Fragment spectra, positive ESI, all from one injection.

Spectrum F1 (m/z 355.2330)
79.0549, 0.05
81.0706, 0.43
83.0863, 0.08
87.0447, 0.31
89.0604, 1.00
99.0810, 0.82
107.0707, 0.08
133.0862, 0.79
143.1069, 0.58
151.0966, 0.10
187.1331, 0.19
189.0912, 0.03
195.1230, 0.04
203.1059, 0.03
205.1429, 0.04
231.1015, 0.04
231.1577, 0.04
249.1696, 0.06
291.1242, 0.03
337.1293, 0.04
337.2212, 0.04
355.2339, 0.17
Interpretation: Ion C16H35O8+, likely [M+H]+ of C16H34O8; structure open. Class: Organooxygen compounds. Retention 3.3 min.
Chance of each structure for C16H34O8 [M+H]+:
  0.15 CCC(CO)(COCCOCCO)COCCOCCOCCO (in silico)
  0.85 not listed
Peak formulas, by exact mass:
  79.0549 = C6H7+
  81.0706 = C6H9+
  83.0863 = C6H11+
  87.0447 = C4H7O2+
  89.0604 = C4H9O2+
  99.0810 = C6H11O+
  107.0707 = C4H11O3+
  133.0862 = C6H13O3+
  143.1069 = C8H15O2+
  151.0966 = C6H15O4+
  187.1331 = C10H19O3+
  249.1696 = C12H25O5+
  355.2339 = C16H35O8+ (precursor)

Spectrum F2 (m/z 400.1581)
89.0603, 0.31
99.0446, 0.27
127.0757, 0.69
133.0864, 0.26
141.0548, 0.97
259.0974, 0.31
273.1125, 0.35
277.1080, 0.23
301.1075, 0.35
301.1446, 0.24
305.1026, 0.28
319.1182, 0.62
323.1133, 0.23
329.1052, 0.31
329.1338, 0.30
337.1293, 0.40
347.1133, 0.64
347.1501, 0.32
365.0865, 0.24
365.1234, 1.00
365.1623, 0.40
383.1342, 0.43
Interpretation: Ion C18H26NO9+, likely [M+NH4]+ of C18H22O9; structure open. Retention 3.1 min.
Peak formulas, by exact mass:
  89.0603 = C4H9O2+
  99.0446 = C5H7O2+
  127.0757 = C7H11O2+
  133.0864 = C6H13O3+
  141.0548 = C7H9O3+
  259.0974 = C15H15O4+
  273.1125 = C16H17O4+
  277.1080 = C15H17O5+
  301.1075 = C17H17O5+ (loss of CH9NO4)
  305.1026 = C16H17O6+ (loss of C2H9NO3)
  319.1182 = C17H19O6+ (loss of CH7NO3)
  323.1133 = C16H19O7+ (loss of C2H7NO2)
  337.1293 = C17H21O7+ (loss of CH5NO2)
  347.1133 = C18H19O7+ (loss of 2 H2O + NH3)
  365.1234 = C18H21O8+ (loss of H2O + NH3)
  383.1342 = C18H23O9+ (loss of NH3)

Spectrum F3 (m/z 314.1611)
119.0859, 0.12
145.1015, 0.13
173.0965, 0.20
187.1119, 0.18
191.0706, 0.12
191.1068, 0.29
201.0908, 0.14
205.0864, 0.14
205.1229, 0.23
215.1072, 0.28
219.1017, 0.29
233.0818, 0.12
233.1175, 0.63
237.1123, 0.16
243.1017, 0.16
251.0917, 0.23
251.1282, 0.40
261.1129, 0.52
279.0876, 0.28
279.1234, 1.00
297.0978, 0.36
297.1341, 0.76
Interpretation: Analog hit: Ambrosic acid | C=C(C(=O)O)C1CC2(C)C(=O)CCC23OC1CC3C | [M+NH4]+ | delta +31.9898 | +O2. That gives C15H20O6 ([M+NH4]+). The link is tentative. Retention 3.3 min.
Peak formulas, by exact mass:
  119.0859 = C9H11+
  145.1015 = C11H13+
  173.0965 = C12H13O+
  187.1119 = C13H15O+
  191.1068 = C12H15O2+
  201.0908 = C13H13O2+
  205.0864 = C12H13O3+
  205.1229 = C13H17O2+
  215.1072 = C14H15O2+ (loss of CH9NO4)
  219.1017 = C13H15O3+ (loss of C2H9NO3)
  233.1175 = C14H17O3+ (loss of CH7NO3)
  243.1017 = C15H15O3+ (loss of H9NO3)
  251.1282 = C14H19O4+ (loss of CH5NO2)
  261.1129 = C15H17O4+ (loss of 2 H2O + NH3)
  279.1234 = C15H19O5+ (loss of H2O + NH3)
  297.1341 = C15H21O6+ (loss of NH3)

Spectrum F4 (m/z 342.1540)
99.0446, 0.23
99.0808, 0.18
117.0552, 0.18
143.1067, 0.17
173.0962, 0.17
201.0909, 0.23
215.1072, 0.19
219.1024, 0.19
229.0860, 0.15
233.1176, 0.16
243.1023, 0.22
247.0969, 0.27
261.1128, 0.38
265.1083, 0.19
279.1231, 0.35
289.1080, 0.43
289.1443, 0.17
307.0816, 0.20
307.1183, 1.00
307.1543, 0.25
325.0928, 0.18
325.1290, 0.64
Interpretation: Ion C16H24NO7+, likely [M+NH4]+ of C16H20O7; structure open. Retention 3.2 min.
Peak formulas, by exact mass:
  99.0446 = C5H7O2+
  99.0808 = C6H11O+
  117.0552 = C5H9O3+
  143.1067 = C8H15O2+
  173.0962 = C12H13O+
  201.0909 = C13H13O2+
  215.1072 = C14H15O2+
  219.1024 = C13H15O3+
  229.0860 = C14H13O3+
  233.1176 = C14H17O3+
  243.1023 = C15H15O3+ (loss of CH9NO4)
  247.0969 = C14H15O4+ (loss of C2H9NO3)
  261.1128 = C15H17O4+ (loss of CH7NO3)
  265.1083 = C14H17O5+ (loss of C2H7NO2)
  279.1231 = C15H19O5+ (loss of CH5NO2)
  289.1080 = C16H17O5+ (loss of 2 H2O + NH3)
  307.1183 = C16H19O6+ (loss of H2O + NH3)
  325.1290 = C16H21O7+ (loss of NH3)

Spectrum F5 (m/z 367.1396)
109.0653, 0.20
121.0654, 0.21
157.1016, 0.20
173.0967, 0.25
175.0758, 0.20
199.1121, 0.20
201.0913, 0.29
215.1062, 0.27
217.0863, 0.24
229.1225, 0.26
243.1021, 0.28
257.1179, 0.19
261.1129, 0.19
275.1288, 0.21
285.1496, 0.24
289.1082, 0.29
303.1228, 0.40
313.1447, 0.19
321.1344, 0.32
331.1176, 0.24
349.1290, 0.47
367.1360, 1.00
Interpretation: Not annotated. Retention 3.2 min.

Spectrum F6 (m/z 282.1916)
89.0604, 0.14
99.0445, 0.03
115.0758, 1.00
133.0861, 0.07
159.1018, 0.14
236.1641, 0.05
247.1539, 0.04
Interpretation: Ion C12H28NO6+, likely [M+NH4]+ of C12H24O6; structure open. Retention 3.0 min.
Chance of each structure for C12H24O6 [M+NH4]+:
  0.26 2-[2-[2-(2-hydroxyethoxy)ethoxy]ethoxy]ethyl butanoate, CCCC(=O)OCCOCCOCCOCCO
  0.13 CC(=O)CCOCCOCCOCCOCCO
  0.13 CC(C)C(=O)OCCOCCOCCOCCO
  0.48 not listed
Peak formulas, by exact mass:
  89.0604 = C4H9O2+
  115.0758 = C6H11O2+
  133.0861 = C6H13O3+
  247.1539 = C12H23O5+ (loss of H2O + NH3)

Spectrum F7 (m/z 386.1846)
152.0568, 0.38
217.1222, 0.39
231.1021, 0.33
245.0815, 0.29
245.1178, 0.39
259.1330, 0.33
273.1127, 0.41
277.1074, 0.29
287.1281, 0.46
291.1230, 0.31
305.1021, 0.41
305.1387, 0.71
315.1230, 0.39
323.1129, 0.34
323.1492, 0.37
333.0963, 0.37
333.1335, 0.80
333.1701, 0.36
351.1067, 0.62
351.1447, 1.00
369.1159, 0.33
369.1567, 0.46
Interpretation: Not annotated. Retention 3.4 min.

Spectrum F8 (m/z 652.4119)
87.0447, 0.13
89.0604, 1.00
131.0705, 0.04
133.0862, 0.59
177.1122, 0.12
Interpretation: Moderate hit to HO-PEG14-OH, OCCOCCOCCOCCOCCOCCOCCOCCOCCOCCOCCOCCOCCOCCO; C28H58O15 as [M+NH4]+. The formula is firmer than the structure. Retention 3.3 min.
Peak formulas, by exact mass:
  87.0447 = C4H7O2+
  89.0604 = C4H9O2+
  131.0705 = C6H11O3+
  133.0862 = C6H13O3+
  177.1122 = C8H17O4+

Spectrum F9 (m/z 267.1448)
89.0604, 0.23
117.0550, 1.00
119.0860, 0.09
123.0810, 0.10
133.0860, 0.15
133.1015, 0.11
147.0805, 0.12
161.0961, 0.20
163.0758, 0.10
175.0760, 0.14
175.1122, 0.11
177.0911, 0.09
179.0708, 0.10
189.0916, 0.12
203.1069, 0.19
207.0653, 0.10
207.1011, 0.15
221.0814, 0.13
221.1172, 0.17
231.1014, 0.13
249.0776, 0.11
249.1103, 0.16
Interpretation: Ion C11H23O7+, likely [M+H]+ of C11H22O7; structure open. Class: Carboxylic acids and derivatives. Retention 2.9 min.
Chance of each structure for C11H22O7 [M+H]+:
  0.06 COC(=O)COCCOCCOCCOCCO
  0.04 CC(O)C(=O)OCCOCCOCCOCCO (in silico)
  0.90 not listed
Peak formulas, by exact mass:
  89.0604 = C4H9O2+
  117.0550 = C5H9O3+
  119.0860 = C9H11+
  123.0810 = C8H11O+
  133.0860 = C6H13O3+
  133.1015 = C10H13+
  147.0805 = C10H11O+
  163.0758 = C10H11O2+
  177.0911 = C11H13O2+ (loss of H10O5)
  179.0708 = C10H11O3+ (loss of CH12O4)

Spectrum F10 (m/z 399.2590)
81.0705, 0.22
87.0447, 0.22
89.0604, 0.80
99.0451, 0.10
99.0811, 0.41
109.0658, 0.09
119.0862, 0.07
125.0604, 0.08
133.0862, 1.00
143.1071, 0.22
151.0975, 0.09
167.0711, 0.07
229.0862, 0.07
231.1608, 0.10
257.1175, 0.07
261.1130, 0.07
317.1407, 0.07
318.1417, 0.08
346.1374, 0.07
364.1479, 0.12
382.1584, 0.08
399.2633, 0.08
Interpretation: Ion C18H39O9+, likely [M+H]+ of C18H38O9; structure open. Retention 3.4 min.
Peak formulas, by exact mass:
  81.0705 = C6H9+
  87.0447 = C4H7O2+
  89.0604 = C4H9O2+
  99.0451 = C5H7O2+
  99.0811 = C6H11O+
  109.0658 = C7H9O+
  119.0862 = C9H11+
  125.0604 = C7H9O2+
  133.0862 = C6H13O3+
  143.1071 = C8H15O2+
  151.0975 = C6H15O4+
  167.0711 = C9H11O3+
  399.2633 = C18H39O9+ (precursor)

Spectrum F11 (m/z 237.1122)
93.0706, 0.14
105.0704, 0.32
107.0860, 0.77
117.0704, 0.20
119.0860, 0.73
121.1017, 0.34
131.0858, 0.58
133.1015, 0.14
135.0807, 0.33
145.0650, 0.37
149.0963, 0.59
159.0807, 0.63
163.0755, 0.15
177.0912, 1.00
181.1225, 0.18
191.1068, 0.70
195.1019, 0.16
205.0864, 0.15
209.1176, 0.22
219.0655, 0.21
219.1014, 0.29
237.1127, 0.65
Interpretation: The ion is C13H17O4+. Retention 3.3 min.
Peak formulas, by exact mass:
  93.0706 = C7H9+
  105.0704 = C8H9+
  107.0860 = C8H11+
  117.0704 = C9H9+
  119.0860 = C9H11+
  121.1017 = C9H13+
  131.0858 = C10H11+
  133.1015 = C10H13+
  135.0807 = C9H11O+
  145.0650 = C10H9O+ (loss of C3H8O3)
  149.0963 = C10H13O+ (loss of C3H4O3)
  159.0807 = C11H11O+ (loss of C2H6O3)
  163.0755 = C10H11O2+ (loss of C3H6O2)
  177.0912 = C11H13O2+ (loss of C2H4O2)
  181.1225 = C11H17O2+ (loss of C2O2)
  191.1068 = C12H15O2+ (loss of CH2O2)
  195.1019 = C11H15O3+ (loss of C2H2O)
  205.0864 = C12H13O3+ (loss of CH4O)
  209.1176 = C12H17O3+ (loss of CO)
  219.1014 = C13H15O3+ (loss of H2O)
  237.1127 = C13H17O4+ (precursor)

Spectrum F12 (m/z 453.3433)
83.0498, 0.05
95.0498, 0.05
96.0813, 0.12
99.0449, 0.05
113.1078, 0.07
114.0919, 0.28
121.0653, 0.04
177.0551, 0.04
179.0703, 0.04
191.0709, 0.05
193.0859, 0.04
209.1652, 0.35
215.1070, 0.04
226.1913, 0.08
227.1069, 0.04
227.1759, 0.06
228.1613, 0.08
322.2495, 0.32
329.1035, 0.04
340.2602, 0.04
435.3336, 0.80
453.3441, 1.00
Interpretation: The ion is C24H45N4O4+. Class: Lactams. Retention 3.3 min.
Peak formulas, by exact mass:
  83.0498 = C5H7O+
  95.0498 = C6H7O+
  96.0813 = C6H10N+
  99.0449 = C5H7O2+
  113.1078 = C6H13N2+
  114.0919 = C6H12NO+
  121.0653 = C8H9O+
  177.0551 = C10H9O3+
  179.0703 = C10H11O3+
  191.0709 = C11H11O3+
  193.0859 = C11H13O3+
  209.1652 = C12H21N2O+
  215.1070 = C14H15O2+
  226.1913 = C12H24N3O+
  227.1069 = C15H15O2+
  227.1759 = C12H23N2O2+
  228.1613 = C12H22NO3+
  322.2495 = C18H32N3O2+
  340.2602 = C18H34N3O3+
  435.3336 = C24H43N4O3+ (loss of H2O)
  453.3441 = C24H45N4O4+ (precursor)

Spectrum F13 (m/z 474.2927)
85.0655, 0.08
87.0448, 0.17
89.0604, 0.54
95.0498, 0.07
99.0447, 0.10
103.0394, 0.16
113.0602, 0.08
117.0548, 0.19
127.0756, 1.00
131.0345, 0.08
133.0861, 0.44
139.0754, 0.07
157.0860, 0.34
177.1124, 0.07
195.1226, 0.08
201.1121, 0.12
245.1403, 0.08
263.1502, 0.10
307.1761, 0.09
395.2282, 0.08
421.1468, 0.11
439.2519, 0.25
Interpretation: Ion C20H44NO11+, likely [M+NH4]+ of C20H40O11; structure open. Retention 3.4 min.
Peak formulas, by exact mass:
  85.0655 = C5H9O+
  87.0448 = C4H7O2+
  89.0604 = C4H9O2+
  95.0498 = C6H7O+
  99.0447 = C5H7O2+
  103.0394 = C4H7O3+
  113.0602 = C6H9O2+
  117.0548 = C5H9O3+
  127.0756 = C7H11O2+
  131.0345 = C5H7O4+
  133.0861 = C6H13O3+
  139.0754 = C8H11O2+
  157.0860 = C8H13O3+
  177.1124 = C8H17O4+
  195.1226 = C8H19O5+
  201.1121 = C10H17O4+
  245.1403 = C12H21O5+
  395.2282 = C18H35O9+ (loss of C2H9NO2)

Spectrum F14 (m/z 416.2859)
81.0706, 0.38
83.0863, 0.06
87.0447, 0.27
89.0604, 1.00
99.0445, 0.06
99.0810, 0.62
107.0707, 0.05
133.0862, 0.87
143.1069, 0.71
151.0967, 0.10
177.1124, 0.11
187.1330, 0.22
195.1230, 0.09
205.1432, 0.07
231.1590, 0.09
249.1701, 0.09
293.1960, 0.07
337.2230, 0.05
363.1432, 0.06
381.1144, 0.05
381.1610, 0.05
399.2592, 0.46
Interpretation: Ion C18H42NO9+, likely [M+NH4]+ of C18H38O9; structure open. Class: Organooxygen compounds. Retention 3.4 min.
Peak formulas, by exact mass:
  81.0706 = C6H9+
  83.0863 = C6H11+
  87.0447 = C4H7O2+
  89.0604 = C4H9O2+
  99.0445 = C5H7O2+
  99.0810 = C6H11O+
  107.0707 = C4H11O3+
  133.0862 = C6H13O3+
  143.1069 = C8H15O2+
  151.0967 = C6H15O4+
  177.1124 = C8H17O4+
  187.1330 = C10H19O3+
  195.1230 = C8H19O5+
  205.1432 = C10H21O4+
  337.2230 = C16H33O7+ (loss of C2H9NO2)
  399.2592 = C18H39O9+ (loss of NH3)

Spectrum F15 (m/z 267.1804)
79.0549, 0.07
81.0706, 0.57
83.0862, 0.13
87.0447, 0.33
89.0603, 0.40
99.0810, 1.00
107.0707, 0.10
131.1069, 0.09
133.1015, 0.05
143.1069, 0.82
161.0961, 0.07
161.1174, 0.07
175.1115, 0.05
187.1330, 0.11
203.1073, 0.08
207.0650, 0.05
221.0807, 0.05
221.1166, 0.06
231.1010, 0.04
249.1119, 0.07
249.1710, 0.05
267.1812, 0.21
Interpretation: Ion C12H27O6+, likely [M+H]+ of C12H26O6; structure open. Class: Organooxygen compounds. Retention 3.0 min.
Peak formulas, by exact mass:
  79.0549 = C6H7+
  81.0706 = C6H9+
  83.0862 = C6H11+
  87.0447 = C4H7O2+
  89.0603 = C4H9O2+
  99.0810 = C6H11O+
  107.0707 = C4H11O3+
  131.1069 = C7H15O2+
  133.1015 = C10H13+
  143.1069 = C8H15O2+
  161.1174 = C8H17O3+
  187.1330 = C10H19O3+ (loss of C2H8O3)
  249.1710 = C12H25O5+ (loss of H2O)
  267.1812 = C12H27O6+ (precursor)

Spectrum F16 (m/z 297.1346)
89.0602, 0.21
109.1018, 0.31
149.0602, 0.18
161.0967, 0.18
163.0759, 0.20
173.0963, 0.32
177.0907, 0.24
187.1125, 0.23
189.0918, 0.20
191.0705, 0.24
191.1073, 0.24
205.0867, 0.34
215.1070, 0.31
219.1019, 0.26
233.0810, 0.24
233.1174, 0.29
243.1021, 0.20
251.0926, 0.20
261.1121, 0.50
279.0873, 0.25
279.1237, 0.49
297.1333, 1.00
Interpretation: Ion formula probably C15H21O6+. Retention 2.9 min.
Peak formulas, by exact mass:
  89.0602 = C4H9O2+
  109.1018 = C8H13+
  149.0602 = C9H9O2+
  161.0967 = C11H13O+
  163.0759 = C10H11O2+
  173.0963 = C12H13O+
  187.1125 = C13H15O+
  189.0918 = C12H13O2+
  191.0705 = C11H11O3+
  191.1073 = C12H15O2+
  205.0867 = C12H13O3+ (loss of C3H8O3)
  215.1070 = C14H15O2+ (loss of CH6O4)
  219.1019 = C13H15O3+ (loss of C2H6O3)
  233.0810 = C13H13O4+ (loss of C2H8O2)
  233.1174 = C14H17O3+ (loss of CH2O2 + H2O)
  243.1021 = C15H15O3+ (loss of 3 H2O)
  251.0926 = C13H15O5+ (loss of C2H6O)
  261.1121 = C15H17O4+ (loss of 2 H2O)
  279.1237 = C15H19O5+ (loss of H2O)
  297.1333 = C15H21O6+ (precursor)

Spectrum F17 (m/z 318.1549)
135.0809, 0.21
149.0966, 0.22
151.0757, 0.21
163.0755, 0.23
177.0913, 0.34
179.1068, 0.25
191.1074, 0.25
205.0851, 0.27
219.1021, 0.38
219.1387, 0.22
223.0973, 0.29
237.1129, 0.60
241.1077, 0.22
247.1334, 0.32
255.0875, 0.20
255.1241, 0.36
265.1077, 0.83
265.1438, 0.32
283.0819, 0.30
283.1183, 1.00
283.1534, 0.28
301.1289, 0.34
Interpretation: Ion C14H24NO7+, likely [M+NH4]+ of C14H20O7; structure open. Retention 3.0 min.
Peak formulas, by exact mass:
  135.0809 = C9H11O+
  149.0966 = C10H13O+
  151.0757 = C9H11O2+
  163.0755 = C10H11O2+
  177.0913 = C11H13O2+
  179.1068 = C11H15O2+
  191.1074 = C12H15O2+
  219.1021 = C13H15O3+ (loss of CH9NO4)
  223.0973 = C12H15O4+ (loss of C2H9NO3)
  237.1129 = C13H17O4+ (loss of CH7NO3)
  241.1077 = C12H17O5+ (loss of C2H7NO2)
  255.0875 = C12H15O6+ (loss of C2H9NO)
  255.1241 = C13H19O5+ (loss of CH5NO2)
  265.1077 = C14H17O5+ (loss of 2 H2O + NH3)
  283.1183 = C14H19O6+ (loss of H2O + NH3)
  301.1289 = C14H21O7+ (loss of NH3)

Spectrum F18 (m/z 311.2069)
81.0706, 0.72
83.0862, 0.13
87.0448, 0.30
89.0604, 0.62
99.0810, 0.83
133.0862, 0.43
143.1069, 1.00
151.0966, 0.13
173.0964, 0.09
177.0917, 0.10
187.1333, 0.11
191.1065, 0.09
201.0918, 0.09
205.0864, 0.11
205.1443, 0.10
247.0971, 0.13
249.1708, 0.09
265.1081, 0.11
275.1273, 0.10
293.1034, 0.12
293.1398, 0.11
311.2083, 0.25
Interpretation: Ion C14H31O7+, likely [M+H]+ of C14H30O7; structure open. Retention 3.2 min.
Peak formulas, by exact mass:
  81.0706 = C6H9+
  83.0862 = C6H11+
  87.0448 = C4H7O2+
  89.0604 = C4H9O2+
  99.0810 = C6H11O+
  133.0862 = C6H13O3+
  143.1069 = C8H15O2+
  151.0966 = C6H15O4+
  205.1443 = C10H21O4+
  249.1708 = C12H25O5+ (loss of C2H6O2)
  311.2083 = C14H31O7+ (precursor)

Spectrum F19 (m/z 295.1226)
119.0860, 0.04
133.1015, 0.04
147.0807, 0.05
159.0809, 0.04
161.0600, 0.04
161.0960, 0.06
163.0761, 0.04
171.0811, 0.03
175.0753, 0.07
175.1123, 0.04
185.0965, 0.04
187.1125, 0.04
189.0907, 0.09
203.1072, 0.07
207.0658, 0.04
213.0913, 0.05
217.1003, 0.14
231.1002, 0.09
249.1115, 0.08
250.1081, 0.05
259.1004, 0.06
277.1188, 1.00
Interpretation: Not annotated. Retention 3.0 min.

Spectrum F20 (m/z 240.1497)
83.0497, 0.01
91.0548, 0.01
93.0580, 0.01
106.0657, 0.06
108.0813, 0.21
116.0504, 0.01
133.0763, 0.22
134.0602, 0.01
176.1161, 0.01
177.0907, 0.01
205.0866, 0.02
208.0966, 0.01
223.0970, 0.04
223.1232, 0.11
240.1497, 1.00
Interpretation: Level 2: Ditolylguanidine | C15H17N3 | [M+H]+ | Cc1ccccc1NC(=N)Nc1ccccc1C. (Benzenoids > Benzene and substituted derivatives). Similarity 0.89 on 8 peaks. Retention 3.3 min.
Peak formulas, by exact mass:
  91.0548 = C7H7+
  106.0657 = C7H8N+
  108.0813 = C7H10N+
  116.0504 = C8H6N+
  133.0763 = C8H9N2+
  223.1232 = C15H15N2+ (loss of NH3)
  240.1497 = C15H18N3+ (precursor)

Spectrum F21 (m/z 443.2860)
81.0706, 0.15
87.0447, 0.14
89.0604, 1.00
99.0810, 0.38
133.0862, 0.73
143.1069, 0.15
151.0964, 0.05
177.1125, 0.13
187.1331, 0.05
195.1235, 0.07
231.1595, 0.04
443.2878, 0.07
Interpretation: Ion C20H43O10+, likely [M+H]+ of C20H42O10; structure open. Class: Organooxygen compounds. Retention 3.4 min.
Chance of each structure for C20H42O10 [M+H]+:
  0.08 CCC(CO)(COCCOCCOCCO)COCCOCCOCCOCCO (in silico)
  0.07 CCC(COCCOCCO)(COCCOCCO)COCCOCCOCCO
  0.04 CCC(O)COCCOCCOCCOCCOCCOCCOCCOCCO
  0.03 OCCOCCOCCOCCOCCCCC(O)COCCOCCOCCO (in silico)
  0.78 not listed
Peak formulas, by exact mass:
  81.0706 = C6H9+
  87.0447 = C4H7O2+
  89.0604 = C4H9O2+
  99.0810 = C6H11O+
  133.0862 = C6H13O3+
  143.1069 = C8H15O2+
  151.0964 = C6H15O4+
  177.1125 = C8H17O4+
  187.1331 = C10H19O3+
  195.1235 = C8H19O5+
  231.1595 = C12H23O4+
  443.2878 = C20H43O10+ (precursor)

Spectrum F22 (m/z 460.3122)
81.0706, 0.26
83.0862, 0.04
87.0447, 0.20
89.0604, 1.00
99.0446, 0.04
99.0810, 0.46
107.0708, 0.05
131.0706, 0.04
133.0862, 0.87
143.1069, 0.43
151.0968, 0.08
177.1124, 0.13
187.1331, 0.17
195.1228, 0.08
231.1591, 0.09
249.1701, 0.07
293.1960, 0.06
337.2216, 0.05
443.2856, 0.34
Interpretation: Ion C20H46NO10+, likely [M+NH4]+ of C20H42O10; structure open. Class: Organooxygen compounds. Retention 3.4 min.
Peak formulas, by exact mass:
  81.0706 = C6H9+
  83.0862 = C6H11+
  87.0447 = C4H7O2+
  89.0604 = C4H9O2+
  99.0810 = C6H11O+
  107.0708 = C4H11O3+
  133.0862 = C6H13O3+
  143.1069 = C8H15O2+
  151.0968 = C6H15O4+
  177.1124 = C8H17O4+
  187.1331 = C10H19O3+
  195.1228 = C8H19O5+
  231.1591 = C12H23O4+
  249.1701 = C12H25O5+
  443.2856 = C20H43O10+ (loss of NH3)

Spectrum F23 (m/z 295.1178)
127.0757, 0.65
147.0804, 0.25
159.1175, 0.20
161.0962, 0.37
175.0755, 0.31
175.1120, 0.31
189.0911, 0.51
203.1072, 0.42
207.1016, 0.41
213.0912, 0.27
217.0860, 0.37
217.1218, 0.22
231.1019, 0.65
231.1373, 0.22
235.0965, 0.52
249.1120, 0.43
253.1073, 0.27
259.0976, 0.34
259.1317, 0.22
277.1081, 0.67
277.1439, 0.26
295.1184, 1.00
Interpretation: The ion is C15H19O6+. Retention 3.3 min.
Peak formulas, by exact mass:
  127.0757 = C7H11O2+
  147.0804 = C10H11O+
  159.1175 = C12H15+
  161.0962 = C11H13O+
  175.0755 = C11H11O2+
  175.1120 = C12H15O+
  189.0911 = C12H13O2+
  203.1072 = C13H15O2+ (loss of C2H4O4)
  207.1016 = C12H15O3+ (loss of C3H4O3)
  213.0912 = C14H13O2+ (loss of CH6O4)
  217.0860 = C13H13O3+ (loss of C2H6O3)
  231.1019 = C14H15O3+ (loss of CH2O2 + H2O)
  235.0965 = C13H15O4+ (loss of C2H4O2)
  249.1120 = C14H17O4+ (loss of CH2O2)
  253.1073 = C13H17O5+ (loss of C2H2O)
  259.0976 = C15H15O4+ (loss of 2 H2O)
  277.1081 = C15H17O5+ (loss of H2O)
  295.1184 = C15H19O6+ (precursor)

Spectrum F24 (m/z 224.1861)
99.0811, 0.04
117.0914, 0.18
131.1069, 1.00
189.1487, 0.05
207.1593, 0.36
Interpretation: Ion C10H26NO4+, likely [M+NH4]+ of C10H22O4; structure open. Class: Organooxygen compounds. Retention 3.4 min.
Chance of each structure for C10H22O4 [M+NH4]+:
  0.08 COCC(C)OCC(C)OCC(C)O
  0.07 3-[3-(3-methoxypropoxy)propoxy]propan-1-ol, COCCCOCCCOCCCO
  0.07 1-[1-(2-methoxypropoxy)propan-2-yloxy]propan-2-ol, COC(C)COCC(C)OCC(C)O
  0.03 1-[2-(2-methoxypropoxy)propoxy]propan-2-ol, COC(C)COC(C)COCC(C)O
  0.75 not listed
Peak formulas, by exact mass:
  117.0914 = C6H13O2+
  131.1069 = C7H15O2+ (loss of C3H11NO2)
  189.1487 = C10H21O3+ (loss of H2O + NH3)
  207.1593 = C10H23O4+ (loss of NH3)

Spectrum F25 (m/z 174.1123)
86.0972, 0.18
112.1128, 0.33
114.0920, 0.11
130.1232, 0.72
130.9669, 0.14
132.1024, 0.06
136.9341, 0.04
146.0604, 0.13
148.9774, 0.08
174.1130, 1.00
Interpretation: The ion is C8H16NO3+. Possibly formed in the source. Retention 3.2 min.
Peak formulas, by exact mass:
  86.0972 = C5H12N+ (loss of C3H4O3)
  112.1128 = C7H14N+ (loss of CH2O3)
  114.0920 = C6H12NO+ (loss of C2H4O2)
  130.1232 = C7H16NO+ (loss of CO2)
  132.1024 = C6H14NO2+ (loss of C2H2O)
  174.1130 = C8H16NO3+ (precursor)

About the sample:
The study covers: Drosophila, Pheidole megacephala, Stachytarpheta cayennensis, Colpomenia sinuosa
Acquired on: Q Exactive
This injection: material: seawater dissolved organic matter; method: C18 reverse phase, positive mode, Q Exactive; latitude and longitude as deposited: 21.59 N, 157.96 W; extract: methanol (100%)
Title: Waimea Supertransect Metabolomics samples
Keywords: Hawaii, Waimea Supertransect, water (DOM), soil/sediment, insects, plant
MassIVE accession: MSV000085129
